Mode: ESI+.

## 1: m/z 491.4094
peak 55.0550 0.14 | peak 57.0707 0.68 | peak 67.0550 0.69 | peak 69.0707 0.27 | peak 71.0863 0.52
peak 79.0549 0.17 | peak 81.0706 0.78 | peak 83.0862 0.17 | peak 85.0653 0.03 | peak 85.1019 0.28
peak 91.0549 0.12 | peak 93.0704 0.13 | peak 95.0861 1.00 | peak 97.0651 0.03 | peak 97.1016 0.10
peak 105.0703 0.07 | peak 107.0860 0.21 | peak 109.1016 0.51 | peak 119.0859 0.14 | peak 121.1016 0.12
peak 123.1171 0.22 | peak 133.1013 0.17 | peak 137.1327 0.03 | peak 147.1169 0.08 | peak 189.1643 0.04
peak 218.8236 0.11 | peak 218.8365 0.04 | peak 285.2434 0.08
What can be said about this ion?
C31H55O4+; most likely C31H56O5 as [M+H-H2O]+. No structure assigned.
Fragment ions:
- 285.2434 C17H33O3+
- 147.1169 C11H15+
- 133.1013 C10H13+
- 119.0859 C9H11+
- 109.1016 C8H13+
- 107.0860 C8H11+
- 105.0703 C8H9+
- 97.1016 C7H13+
- 95.0861 C7H11+
- 93.0704 C7H9+
- 91.0549 C7H7+
- 85.1019 C6H13+
- 83.0862 C6H11+
- 81.0706 C6H9+
- 79.0549 C6H7+
- 71.0863 C5H11+
- 69.0707 C5H9+
- 67.0550 C5H7+
- 57.0707 C4H9+
- 55.0550 C4H7+

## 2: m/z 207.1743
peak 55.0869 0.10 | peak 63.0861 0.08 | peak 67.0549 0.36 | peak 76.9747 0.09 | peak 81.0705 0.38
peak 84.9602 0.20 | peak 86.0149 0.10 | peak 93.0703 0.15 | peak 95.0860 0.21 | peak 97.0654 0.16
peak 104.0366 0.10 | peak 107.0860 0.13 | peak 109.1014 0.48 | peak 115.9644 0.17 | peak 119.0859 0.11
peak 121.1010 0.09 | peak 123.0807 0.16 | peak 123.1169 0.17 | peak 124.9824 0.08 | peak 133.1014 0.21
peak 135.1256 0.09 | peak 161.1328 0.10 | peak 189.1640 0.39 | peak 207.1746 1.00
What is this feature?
The ion is C14H23O+.
Fragment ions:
- 207.1746 C14H23O+ precursor
- 189.1640 C14H21+ (loss of H2O)
- 161.1328 C12H17+ (loss of C2H6O)
- 133.1014 C10H13+ (loss of C4H10O)
- 123.0807 C8H11O+ (loss of C6H12)
- 119.0859 C9H11+ (loss of C5H12O)
- 109.1014 C8H13+ (loss of C6H10O)
- 107.0860 C8H11+
- 97.0654 C6H9O+
- 95.0860 C7H11+
- 93.0703 C7H9+
- 81.0705 C6H9+
- 67.0549 C5H7+

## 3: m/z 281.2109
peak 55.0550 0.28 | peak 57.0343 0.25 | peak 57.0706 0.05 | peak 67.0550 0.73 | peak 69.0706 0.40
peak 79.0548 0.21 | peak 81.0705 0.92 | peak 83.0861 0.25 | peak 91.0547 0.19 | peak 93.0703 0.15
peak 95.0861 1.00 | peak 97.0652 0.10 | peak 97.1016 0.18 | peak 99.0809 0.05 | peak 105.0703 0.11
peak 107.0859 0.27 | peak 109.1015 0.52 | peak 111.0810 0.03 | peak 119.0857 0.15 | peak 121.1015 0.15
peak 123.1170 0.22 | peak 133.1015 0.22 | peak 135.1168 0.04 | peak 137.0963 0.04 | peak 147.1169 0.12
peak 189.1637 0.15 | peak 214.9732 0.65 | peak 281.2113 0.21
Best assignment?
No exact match. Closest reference: MG 16:1 ([M+H-H2O]+ 311.2581), shifted by -30.0470 (-C2H6). That gives C17H29O3+. The link is tentative.
Fragment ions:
- 281.2113 C17H29O3+ precursor
- 133.1015 C10H13+
- 119.0857 C9H11+
- 111.0810 C7H11O+
- 109.1015 C8H13+
- 107.0859 C8H11+
- 105.0703 C8H9+
- 97.1016 C7H13+
- 97.0652 C6H9O+
- 95.0861 C7H11+
- 93.0703 C7H9+
- 91.0547 C7H7+
- 83.0861 C6H11+
- 81.0705 C6H9+
- 79.0548 C6H7+
- 69.0706 C5H9+
- 67.0550 C5H7+
- 57.0706 C4H9+
- 57.0343 C3H5O+
- 55.0550 C4H7+

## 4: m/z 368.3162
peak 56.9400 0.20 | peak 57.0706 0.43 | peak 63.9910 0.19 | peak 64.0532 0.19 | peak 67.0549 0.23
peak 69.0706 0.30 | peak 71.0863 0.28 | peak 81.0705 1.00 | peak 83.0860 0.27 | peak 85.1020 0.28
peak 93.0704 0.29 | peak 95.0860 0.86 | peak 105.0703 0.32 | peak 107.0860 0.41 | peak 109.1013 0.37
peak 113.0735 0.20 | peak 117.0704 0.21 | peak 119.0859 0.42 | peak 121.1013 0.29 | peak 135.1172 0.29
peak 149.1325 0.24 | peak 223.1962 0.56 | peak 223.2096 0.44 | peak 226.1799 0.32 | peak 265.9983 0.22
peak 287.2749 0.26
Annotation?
The ion is C22H42NO3+.
Fragment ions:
- 287.2749 C21H35+ (loss of CH7NO3)
- 149.1325 C11H17+
- 119.0859 C9H11+
- 117.0704 C9H9+
- 109.1013 C8H13+
- 107.0860 C8H11+
- 105.0703 C8H9+
- 95.0860 C7H11+
- 93.0704 C7H9+
- 85.1020 C6H13+
- 83.0860 C6H11+
- 81.0705 C6H9+
- 71.0863 C5H11+
- 69.0706 C5H9+
- 67.0549 C5H7+
- 57.0706 C4H9+

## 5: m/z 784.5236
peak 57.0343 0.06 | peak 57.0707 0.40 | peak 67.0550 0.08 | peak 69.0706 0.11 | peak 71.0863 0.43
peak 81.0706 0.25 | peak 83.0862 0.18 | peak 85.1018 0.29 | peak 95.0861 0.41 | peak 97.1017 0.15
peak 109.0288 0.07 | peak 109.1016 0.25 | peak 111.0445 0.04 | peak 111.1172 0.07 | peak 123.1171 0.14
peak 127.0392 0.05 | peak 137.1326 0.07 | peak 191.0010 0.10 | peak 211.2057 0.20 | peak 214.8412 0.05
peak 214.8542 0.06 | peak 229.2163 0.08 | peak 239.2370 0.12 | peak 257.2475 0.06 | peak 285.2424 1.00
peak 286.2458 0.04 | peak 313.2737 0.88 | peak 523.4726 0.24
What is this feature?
Lipid: SQDG 14:0_16:0 (C39H74O12S, [M+NH4]+). Branching and the place of the chain on the backbone are not determined.
Fragment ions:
- 191.0010 C6H7O5S+
- 137.1326 C10H17+
- 127.0392 C6H7O3+
- 111.1172 C8H15+
- 111.0445 C6H7O2+
- 109.1016 C8H13+
- 109.0288 C6H5O2+
- 97.1017 C7H13+
- 95.0861 C7H11+
- 85.1018 C6H13+
- 83.0862 C6H11+
- 81.0706 C6H9+
- 71.0863 C5H11+
- 69.0706 C5H9+
- 67.0550 C5H7+
- 57.0707 C4H9+
- 57.0343 C3H5O+

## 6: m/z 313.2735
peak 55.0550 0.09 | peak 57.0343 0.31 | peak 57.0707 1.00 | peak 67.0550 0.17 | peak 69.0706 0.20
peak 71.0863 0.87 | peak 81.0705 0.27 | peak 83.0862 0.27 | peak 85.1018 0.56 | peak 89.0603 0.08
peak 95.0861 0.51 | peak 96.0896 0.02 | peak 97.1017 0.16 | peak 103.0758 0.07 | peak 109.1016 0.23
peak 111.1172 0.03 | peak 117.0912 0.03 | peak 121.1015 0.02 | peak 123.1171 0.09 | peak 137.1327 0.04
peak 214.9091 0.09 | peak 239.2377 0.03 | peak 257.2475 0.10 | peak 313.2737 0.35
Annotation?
The ion is C19H37O3+. Class: Glycerolipids.
Fragment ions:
- 313.2737 C19H37O3+ precursor
- 109.1016 C8H13+
- 103.0758 C5H11O2+
- 97.1017 C7H13+
- 95.0861 C7H11+
- 85.1018 C6H13+
- 83.0862 C6H11+
- 81.0705 C6H9+
- 71.0863 C5H11+
- 69.0706 C5H9+
- 67.0550 C5H7+
- 57.0707 C4H9+
- 57.0343 C3H5O+
- 55.0550 C4H7+

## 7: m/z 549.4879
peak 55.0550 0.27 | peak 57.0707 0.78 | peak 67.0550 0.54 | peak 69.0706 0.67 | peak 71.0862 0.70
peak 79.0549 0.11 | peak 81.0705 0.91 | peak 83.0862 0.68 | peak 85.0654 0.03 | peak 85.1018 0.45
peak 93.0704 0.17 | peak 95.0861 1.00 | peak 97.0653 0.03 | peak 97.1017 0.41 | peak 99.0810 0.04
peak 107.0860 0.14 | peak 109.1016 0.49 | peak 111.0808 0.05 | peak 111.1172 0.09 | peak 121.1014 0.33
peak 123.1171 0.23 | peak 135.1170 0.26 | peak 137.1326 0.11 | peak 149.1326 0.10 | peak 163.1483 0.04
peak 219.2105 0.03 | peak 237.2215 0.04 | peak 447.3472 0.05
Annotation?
C35H65O4+; most likely C35H66O5 as [M+H-H2O]+. No structure assigned. Class: Glycerolipids.
Fragment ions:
- 163.1483 C12H19+
- 149.1326 C11H17+
- 137.1326 C10H17+
- 111.1172 C8H15+
- 111.0808 C7H11O+
- 109.1016 C8H13+
- 107.0860 C8H11+
- 97.1017 C7H13+
- 95.0861 C7H11+
- 93.0704 C7H9+
- 85.1018 C6H13+
- 83.0862 C6H11+
- 81.0705 C6H9+
- 79.0549 C6H7+
- 71.0862 C5H11+
- 69.0706 C5H9+
- 67.0550 C5H7+
- 57.0707 C4H9+
- 55.0550 C4H7+

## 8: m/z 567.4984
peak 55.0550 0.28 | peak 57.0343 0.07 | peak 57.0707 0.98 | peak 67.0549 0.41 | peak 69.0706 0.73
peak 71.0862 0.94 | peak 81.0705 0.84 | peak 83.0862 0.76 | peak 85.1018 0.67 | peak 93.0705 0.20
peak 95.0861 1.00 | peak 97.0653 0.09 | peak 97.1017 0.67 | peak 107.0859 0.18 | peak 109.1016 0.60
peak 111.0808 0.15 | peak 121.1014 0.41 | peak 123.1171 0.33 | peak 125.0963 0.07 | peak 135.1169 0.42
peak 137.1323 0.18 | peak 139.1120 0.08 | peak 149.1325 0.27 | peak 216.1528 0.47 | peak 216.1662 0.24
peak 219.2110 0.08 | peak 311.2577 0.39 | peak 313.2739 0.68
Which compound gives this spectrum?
C35H67O5+; most likely C35H66O5 as [M+H]+. No structure assigned. Class: Glycerolipids.
Fragment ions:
- 219.2110 C16H27+
- 216.1528 C15H20O+•
- 149.1325 C11H17+
- 139.1120 C9H15O+
- 137.1323 C10H17+
- 125.0963 C8H13O+
- 111.0808 C7H11O+
- 109.1016 C8H13+
- 107.0859 C8H11+
- 97.1017 C7H13+
- 97.0653 C6H9O+
- 95.0861 C7H11+
- 93.0705 C7H9+
- 85.1018 C6H13+
- 83.0862 C6H11+
- 81.0705 C6H9+
- 71.0862 C5H11+
- 69.0706 C5H9+
- 67.0549 C5H7+
- 57.0707 C4H9+
- 57.0343 C3H5O+
- 55.0550 C4H7+

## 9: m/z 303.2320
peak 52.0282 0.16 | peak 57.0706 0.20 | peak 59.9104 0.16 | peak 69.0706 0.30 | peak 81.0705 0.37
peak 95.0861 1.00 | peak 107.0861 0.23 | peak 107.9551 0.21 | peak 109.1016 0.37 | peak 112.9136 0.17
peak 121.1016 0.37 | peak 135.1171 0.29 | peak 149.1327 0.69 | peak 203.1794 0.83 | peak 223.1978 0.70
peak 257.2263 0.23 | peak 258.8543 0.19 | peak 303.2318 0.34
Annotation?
The ion is C20H31O2+. Class: Prenol lipids.
Fragment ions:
- 303.2318 C20H31O2+ precursor
- 149.1327 C11H17+
- 109.1016 C8H13+
- 107.0861 C8H11+
- 95.0861 C7H11+
- 81.0705 C6H9+
- 69.0706 C5H9+
- 57.0706 C4H9+

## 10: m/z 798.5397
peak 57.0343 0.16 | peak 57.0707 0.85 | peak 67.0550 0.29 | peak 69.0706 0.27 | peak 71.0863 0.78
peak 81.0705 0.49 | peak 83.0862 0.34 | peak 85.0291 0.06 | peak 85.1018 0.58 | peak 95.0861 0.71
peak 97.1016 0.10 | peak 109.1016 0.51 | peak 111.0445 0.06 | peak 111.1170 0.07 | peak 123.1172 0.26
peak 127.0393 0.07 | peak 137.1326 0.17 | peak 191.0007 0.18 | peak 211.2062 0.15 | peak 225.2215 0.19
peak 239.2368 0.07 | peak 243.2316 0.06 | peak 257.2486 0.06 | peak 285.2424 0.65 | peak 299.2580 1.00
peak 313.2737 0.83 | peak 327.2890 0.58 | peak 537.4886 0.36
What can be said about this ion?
Head-group and chain ions give sulfoquinovosyldiacylglycerol: SQDG 15:0_16:0, C40H76O12S, [M+NH4]+. Branching and the place of the chain on the backbone are not determined.
Fragment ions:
- 257.2486 C16H33O2+
- 211.2062 C14H27O+
- 137.1326 C10H17+
- 127.0393 C6H7O3+
- 111.1170 C8H15+
- 111.0445 C6H7O2+
- 109.1016 C8H13+
- 97.1016 C7H13+
- 95.0861 C7H11+
- 85.1018 C6H13+
- 85.0291 C4H5O2+
- 83.0862 C6H11+
- 81.0705 C6H9+
- 71.0863 C5H11+
- 69.0706 C5H9+
- 67.0550 C5H7+
- 57.0707 C4H9+
- 57.0343 C3H5O+

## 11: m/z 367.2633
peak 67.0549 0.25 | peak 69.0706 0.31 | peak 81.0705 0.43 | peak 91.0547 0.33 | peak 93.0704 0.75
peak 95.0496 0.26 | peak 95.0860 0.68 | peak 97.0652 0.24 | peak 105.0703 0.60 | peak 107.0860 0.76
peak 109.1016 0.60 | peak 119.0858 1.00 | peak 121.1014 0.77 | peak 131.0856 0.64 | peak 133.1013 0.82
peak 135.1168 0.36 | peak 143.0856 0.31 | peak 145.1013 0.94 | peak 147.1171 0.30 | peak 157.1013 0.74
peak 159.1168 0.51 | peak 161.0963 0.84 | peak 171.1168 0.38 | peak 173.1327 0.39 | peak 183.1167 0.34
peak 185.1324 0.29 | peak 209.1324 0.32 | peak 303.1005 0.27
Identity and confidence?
The ion is C25H35O2+.
Ranked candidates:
- CC(C=O)=CC=CC=C(C)C=CC=C(C)C=CC1C(C)=CC(O)CC1(C)C as [M+H]+, p=0.19
- CC(C=O)=CC=CC=C(C)C=CC=C(C)C=CC1(O)C(C)(C)CCCC1(C)O as [M+H-H2O]+, p=0.08
- something else, p=0.73
Fragment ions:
- 173.1327 C13H17+
- 171.1168 C13H15+
- 161.0963 C11H13O+
- 159.1168 C12H15+
- 157.1013 C12H13+
- 147.1171 C11H15+
- 145.1013 C11H13+
- 143.0856 C11H11+
- 133.1013 C10H13+
- 131.0856 C10H11+
- 119.0858 C9H11+
- 109.1016 C8H13+
- 107.0860 C8H11+
- 105.0703 C8H9+
- 97.0652 C6H9O+
- 95.0860 C7H11+
- 95.0496 C6H7O+
- 93.0704 C7H9+
- 91.0547 C7H7+
- 81.0705 C6H9+
- 69.0706 C5H9+
- 67.0549 C5H7+

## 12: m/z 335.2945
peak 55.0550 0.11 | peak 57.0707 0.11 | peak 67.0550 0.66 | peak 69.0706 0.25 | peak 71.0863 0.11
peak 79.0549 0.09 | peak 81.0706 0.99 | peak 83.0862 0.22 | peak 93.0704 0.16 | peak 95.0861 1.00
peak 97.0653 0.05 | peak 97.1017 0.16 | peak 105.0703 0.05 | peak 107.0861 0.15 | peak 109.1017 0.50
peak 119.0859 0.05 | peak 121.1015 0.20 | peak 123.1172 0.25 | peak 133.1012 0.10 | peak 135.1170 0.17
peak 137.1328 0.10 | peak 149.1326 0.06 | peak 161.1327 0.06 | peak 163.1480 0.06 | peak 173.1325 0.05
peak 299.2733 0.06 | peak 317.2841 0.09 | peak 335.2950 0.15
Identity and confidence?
The ion is C22H39O2+. Class: Fatty Acyls.
Fragment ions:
- 335.2950 C22H39O2+ precursor
- 173.1325 C13H17+
- 161.1327 C12H17+
- 149.1326 C11H17+
- 137.1328 C10H17+
- 133.1012 C10H13+
- 119.0859 C9H11+
- 109.1017 C8H13+
- 107.0861 C8H11+
- 105.0703 C8H9+
- 97.1017 C7H13+
- 97.0653 C6H9O+
- 95.0861 C7H11+
- 93.0704 C7H9+
- 83.0862 C6H11+
- 81.0706 C6H9+
- 79.0549 C6H7+
- 71.0863 C5H11+
- 69.0706 C5H9+
- 67.0550 C5H7+
- 57.0707 C4H9+
- 55.0550 C4H7+

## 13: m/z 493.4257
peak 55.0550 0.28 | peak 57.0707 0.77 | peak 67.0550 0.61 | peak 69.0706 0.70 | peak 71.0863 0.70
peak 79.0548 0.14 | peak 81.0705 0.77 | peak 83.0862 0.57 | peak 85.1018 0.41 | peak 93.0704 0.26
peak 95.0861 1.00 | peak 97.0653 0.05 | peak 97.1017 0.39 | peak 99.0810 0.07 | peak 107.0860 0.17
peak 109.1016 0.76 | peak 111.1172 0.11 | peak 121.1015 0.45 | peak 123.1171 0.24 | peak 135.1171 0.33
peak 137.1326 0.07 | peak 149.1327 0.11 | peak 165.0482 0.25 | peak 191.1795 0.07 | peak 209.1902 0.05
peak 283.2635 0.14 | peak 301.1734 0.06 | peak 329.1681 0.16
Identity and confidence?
Tentative composition C31H57O4+.
Fragment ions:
- 149.1327 C11H17+
- 137.1326 C10H17+
- 111.1172 C8H15+
- 109.1016 C8H13+
- 107.0860 C8H11+
- 99.0810 C6H11O+
- 97.1017 C7H13+
- 97.0653 C6H9O+
- 95.0861 C7H11+
- 93.0704 C7H9+
- 85.1018 C6H13+
- 83.0862 C6H11+
- 81.0705 C6H9+
- 79.0548 C6H7+
- 71.0863 C5H11+
- 69.0706 C5H9+
- 67.0550 C5H7+
- 57.0707 C4H9+
- 55.0550 C4H7+

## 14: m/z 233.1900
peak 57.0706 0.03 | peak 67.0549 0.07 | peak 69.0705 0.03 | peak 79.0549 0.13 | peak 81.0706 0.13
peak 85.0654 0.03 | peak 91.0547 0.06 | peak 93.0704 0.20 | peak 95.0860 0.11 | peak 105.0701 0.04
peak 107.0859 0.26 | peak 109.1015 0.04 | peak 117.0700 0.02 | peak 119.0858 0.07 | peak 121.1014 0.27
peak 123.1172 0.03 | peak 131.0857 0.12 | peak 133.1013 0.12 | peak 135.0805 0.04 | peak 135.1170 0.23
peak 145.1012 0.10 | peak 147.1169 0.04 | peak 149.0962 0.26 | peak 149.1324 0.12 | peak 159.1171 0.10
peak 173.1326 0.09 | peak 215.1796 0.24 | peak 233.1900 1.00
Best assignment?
The ion is C16H25O+.
Fragment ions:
- 233.1900 C16H25O+ precursor
- 173.1326 C13H17+ (loss of C3H8O)
- 159.1171 C12H15+ (loss of C4H10O)
- 149.1324 C11H17+ (loss of C5H8O)
- 149.0962 C10H13O+ (loss of C6H12)
- 147.1169 C11H15+ (loss of C5H10O)
- 145.1012 C11H13+ (loss of C5H12O)
- 135.0805 C9H11O+ (loss of C7H14)
- 133.1013 C10H13+
- 131.0857 C10H11+
- 119.0858 C9H11+
- 117.0700 C9H9+
- 109.1015 C8H13+
- 107.0859 C8H11+
- 105.0701 C8H9+
- 95.0860 C7H11+
- 93.0704 C7H9+
- 91.0547 C7H7+
- 85.0654 C5H9O+
- 81.0706 C6H9+
- 79.0549 C6H7+
- 69.0705 C5H9+
- 67.0549 C5H7+
- 57.0706 C4H9+

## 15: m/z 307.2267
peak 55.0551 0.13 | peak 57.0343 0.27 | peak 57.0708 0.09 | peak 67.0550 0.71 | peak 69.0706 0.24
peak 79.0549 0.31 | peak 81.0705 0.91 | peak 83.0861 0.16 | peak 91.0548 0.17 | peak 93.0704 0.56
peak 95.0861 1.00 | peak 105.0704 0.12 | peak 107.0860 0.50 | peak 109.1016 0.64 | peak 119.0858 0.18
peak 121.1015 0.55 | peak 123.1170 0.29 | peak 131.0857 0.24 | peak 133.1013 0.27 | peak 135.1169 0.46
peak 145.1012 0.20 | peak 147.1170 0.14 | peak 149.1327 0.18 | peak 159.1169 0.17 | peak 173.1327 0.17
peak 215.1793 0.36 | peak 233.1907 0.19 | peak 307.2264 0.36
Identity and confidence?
The ion is C19H31O3+.
Fragment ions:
- 307.2264 C19H31O3+ precursor
- 233.1907 C16H25O+ (loss of C3H6O2)
- 173.1327 C13H17+
- 159.1169 C12H15+
- 149.1327 C11H17+
- 147.1170 C11H15+
- 145.1012 C11H13+
- 133.1013 C10H13+
- 131.0857 C10H11+
- 119.0858 C9H11+
- 109.1016 C8H13+
- 107.0860 C8H11+
- 105.0704 C8H9+
- 95.0861 C7H11+
- 93.0704 C7H9+
- 91.0548 C7H7+
- 83.0861 C6H11+
- 81.0705 C6H9+
- 79.0549 C6H7+
- 69.0706 C5H9+
- 67.0550 C5H7+
- 57.0708 C4H9+
- 57.0343 C3H5O+
- 55.0551 C4H7+

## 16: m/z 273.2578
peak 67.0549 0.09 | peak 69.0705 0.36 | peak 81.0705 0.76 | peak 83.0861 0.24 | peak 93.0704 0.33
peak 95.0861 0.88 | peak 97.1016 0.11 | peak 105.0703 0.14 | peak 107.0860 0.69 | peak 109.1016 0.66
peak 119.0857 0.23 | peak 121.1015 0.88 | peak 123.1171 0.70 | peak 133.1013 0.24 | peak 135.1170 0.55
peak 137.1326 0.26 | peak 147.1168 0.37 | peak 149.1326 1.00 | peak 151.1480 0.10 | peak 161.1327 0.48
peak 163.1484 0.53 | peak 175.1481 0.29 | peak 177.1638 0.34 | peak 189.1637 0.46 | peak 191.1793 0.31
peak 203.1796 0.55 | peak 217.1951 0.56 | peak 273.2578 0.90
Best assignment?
The ion is C20H33+.
Fragment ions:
- 273.2578 C20H33+ precursor
- 203.1796 C15H23+ (loss of C5H10)
- 177.1638 C13H21+ (loss of C7H12)
- 175.1481 C13H19+ (loss of C7H14)
- 163.1484 C12H19+
- 161.1327 C12H17+
- 151.1480 C11H19+
- 149.1326 C11H17+
- 147.1168 C11H15+
- 137.1326 C10H17+
- 133.1013 C10H13+
- 119.0857 C9H11+
- 109.1016 C8H13+
- 107.0860 C8H11+
- 105.0703 C8H9+
- 97.1016 C7H13+
- 95.0861 C7H11+
- 93.0704 C7H9+
- 83.0861 C6H11+
- 81.0705 C6H9+
- 69.0705 C5H9+
- 67.0549 C5H7+

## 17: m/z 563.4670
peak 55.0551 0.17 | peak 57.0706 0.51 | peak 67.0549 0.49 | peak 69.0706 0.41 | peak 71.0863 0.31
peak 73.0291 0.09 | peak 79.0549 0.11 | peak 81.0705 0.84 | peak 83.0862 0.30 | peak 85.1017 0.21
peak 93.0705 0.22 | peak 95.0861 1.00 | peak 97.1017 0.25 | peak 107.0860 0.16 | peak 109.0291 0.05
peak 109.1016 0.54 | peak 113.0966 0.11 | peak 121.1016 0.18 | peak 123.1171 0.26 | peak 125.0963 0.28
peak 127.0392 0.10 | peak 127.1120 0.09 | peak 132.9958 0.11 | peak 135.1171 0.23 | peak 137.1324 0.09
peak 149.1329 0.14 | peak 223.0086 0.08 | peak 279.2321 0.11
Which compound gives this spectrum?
The ion is C35H63O5+.
Fragment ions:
- 149.1329 C11H17+
- 137.1324 C10H17+
- 127.1120 C8H15O+
- 127.0392 C6H7O3+
- 125.0963 C8H13O+
- 113.0966 C7H13O+
- 109.1016 C8H13+
- 109.0291 C6H5O2+
- 107.0860 C8H11+
- 97.1017 C7H13+
- 95.0861 C7H11+
- 93.0705 C7H9+
- 85.1017 C6H13+
- 83.0862 C6H11+
- 81.0705 C6H9+
- 79.0549 C6H7+
- 73.0291 C3H5O2+
- 71.0863 C5H11+
- 69.0706 C5H9+
- 67.0549 C5H7+
- 57.0706 C4H9+
- 55.0551 C4H7+

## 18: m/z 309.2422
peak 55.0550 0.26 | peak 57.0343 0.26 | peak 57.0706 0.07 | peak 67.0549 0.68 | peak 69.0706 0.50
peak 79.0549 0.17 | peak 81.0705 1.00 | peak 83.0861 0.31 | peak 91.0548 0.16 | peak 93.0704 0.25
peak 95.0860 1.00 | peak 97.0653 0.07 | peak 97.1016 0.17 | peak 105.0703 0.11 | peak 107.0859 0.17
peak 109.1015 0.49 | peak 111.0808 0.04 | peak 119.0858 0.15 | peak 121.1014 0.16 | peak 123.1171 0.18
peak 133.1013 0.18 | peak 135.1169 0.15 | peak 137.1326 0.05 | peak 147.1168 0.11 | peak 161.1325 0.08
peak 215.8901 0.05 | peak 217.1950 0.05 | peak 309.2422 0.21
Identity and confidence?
The ion is C19H33O3+.
Fragment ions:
- 309.2422 C19H33O3+ precursor
- 161.1325 C12H17+
- 147.1168 C11H15+
- 137.1326 C10H17+
- 133.1013 C10H13+
- 119.0858 C9H11+
- 111.0808 C7H11O+
- 109.1015 C8H13+
- 107.0859 C8H11+
- 105.0703 C8H9+
- 97.1016 C7H13+
- 97.0653 C6H9O+
- 95.0860 C7H11+
- 93.0704 C7H9+
- 91.0548 C7H7+
- 83.0861 C6H11+
- 81.0705 C6H9+
- 79.0549 C6H7+
- 69.0706 C5H9+
- 67.0549 C5H7+
- 57.0706 C4H9+
- 57.0343 C3H5O+
- 55.0550 C4H7+

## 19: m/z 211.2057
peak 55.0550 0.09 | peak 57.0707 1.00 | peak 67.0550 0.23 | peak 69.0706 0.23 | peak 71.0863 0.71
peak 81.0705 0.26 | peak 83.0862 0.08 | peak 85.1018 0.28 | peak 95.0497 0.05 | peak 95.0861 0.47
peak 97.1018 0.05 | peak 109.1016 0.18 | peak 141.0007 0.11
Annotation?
The ion is C14H27O+. Class: Fatty Acyls.
Fragment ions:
- 109.1016 C8H13+
- 97.1018 C7H13+
- 95.0861 C7H11+
- 85.1018 C6H13+
- 83.0862 C6H11+
- 81.0705 C6H9+
- 71.0863 C5H11+
- 69.0706 C5H9+
- 67.0550 C5H7+
- 57.0707 C4H9+
- 55.0550 C4H7+

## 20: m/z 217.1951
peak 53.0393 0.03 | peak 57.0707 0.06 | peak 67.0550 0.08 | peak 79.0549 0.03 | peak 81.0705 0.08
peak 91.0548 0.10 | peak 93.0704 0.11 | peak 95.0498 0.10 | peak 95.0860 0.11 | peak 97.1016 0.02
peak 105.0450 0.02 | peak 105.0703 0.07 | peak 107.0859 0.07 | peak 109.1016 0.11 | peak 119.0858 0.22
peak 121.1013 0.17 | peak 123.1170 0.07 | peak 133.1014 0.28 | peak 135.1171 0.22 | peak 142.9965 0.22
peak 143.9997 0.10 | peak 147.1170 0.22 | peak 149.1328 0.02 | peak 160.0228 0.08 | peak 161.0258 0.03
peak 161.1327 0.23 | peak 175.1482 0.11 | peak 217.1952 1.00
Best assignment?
The ion is C16H25+.
Fragment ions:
- 217.1952 C16H25+ precursor
- 175.1482 C13H19+ (loss of C3H6)
- 161.1327 C12H17+ (loss of C4H8)
- 149.1328 C11H17+ (loss of C5H8)
- 147.1170 C11H15+ (loss of C5H10)
- 133.1014 C10H13+ (loss of C6H12)
- 119.0858 C9H11+ (loss of C7H14)
- 109.1016 C8H13+
- 107.0859 C8H11+
- 105.0703 C8H9+
- 97.1016 C7H13+
- 95.0860 C7H11+
- 93.0704 C7H9+
- 91.0548 C7H7+
- 81.0705 C6H9+
- 79.0549 C6H7+
- 67.0550 C5H7+
- 57.0707 C4H9+
- 53.0393 C4H5+

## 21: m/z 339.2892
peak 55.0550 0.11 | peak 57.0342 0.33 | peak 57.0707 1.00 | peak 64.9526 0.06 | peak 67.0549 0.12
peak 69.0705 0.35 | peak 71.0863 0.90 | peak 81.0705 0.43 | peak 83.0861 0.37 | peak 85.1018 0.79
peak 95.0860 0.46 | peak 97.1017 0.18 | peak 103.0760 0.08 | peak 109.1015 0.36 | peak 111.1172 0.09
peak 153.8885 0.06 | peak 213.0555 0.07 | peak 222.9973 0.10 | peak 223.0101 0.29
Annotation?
The ion is C21H39O3+. Possibly formed in the source.
Fragment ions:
- 111.1172 C8H15+
- 109.1015 C8H13+
- 103.0760 C5H11O2+
- 97.1017 C7H13+
- 95.0860 C7H11+
- 85.1018 C6H13+
- 83.0861 C6H11+
- 81.0705 C6H9+
- 71.0863 C5H11+
- 69.0705 C5H9+
- 67.0549 C5H7+
- 57.0707 C4H9+
- 57.0342 C3H5O+
- 55.0550 C4H7+

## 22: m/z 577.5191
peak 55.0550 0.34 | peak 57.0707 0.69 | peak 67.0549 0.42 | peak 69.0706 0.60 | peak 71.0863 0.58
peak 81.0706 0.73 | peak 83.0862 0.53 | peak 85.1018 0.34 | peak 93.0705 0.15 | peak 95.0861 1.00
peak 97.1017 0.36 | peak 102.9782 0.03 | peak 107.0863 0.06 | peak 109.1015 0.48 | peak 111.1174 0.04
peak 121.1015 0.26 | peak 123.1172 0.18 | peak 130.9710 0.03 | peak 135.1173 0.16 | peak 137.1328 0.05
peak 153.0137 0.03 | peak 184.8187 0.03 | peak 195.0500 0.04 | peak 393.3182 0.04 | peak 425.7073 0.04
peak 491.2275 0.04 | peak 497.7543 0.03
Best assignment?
Tentative composition C37H69O4+.
Fragment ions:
- 137.1328 C10H17+
- 111.1174 C8H15+
- 109.1015 C8H13+
- 107.0863 C8H11+
- 97.1017 C7H13+
- 95.0861 C7H11+
- 93.0705 C7H9+
- 85.1018 C6H13+
- 83.0862 C6H11+
- 81.0706 C6H9+
- 71.0863 C5H11+
- 69.0706 C5H9+
- 67.0549 C5H7+
- 57.0707 C4H9+
- 55.0550 C4H7+
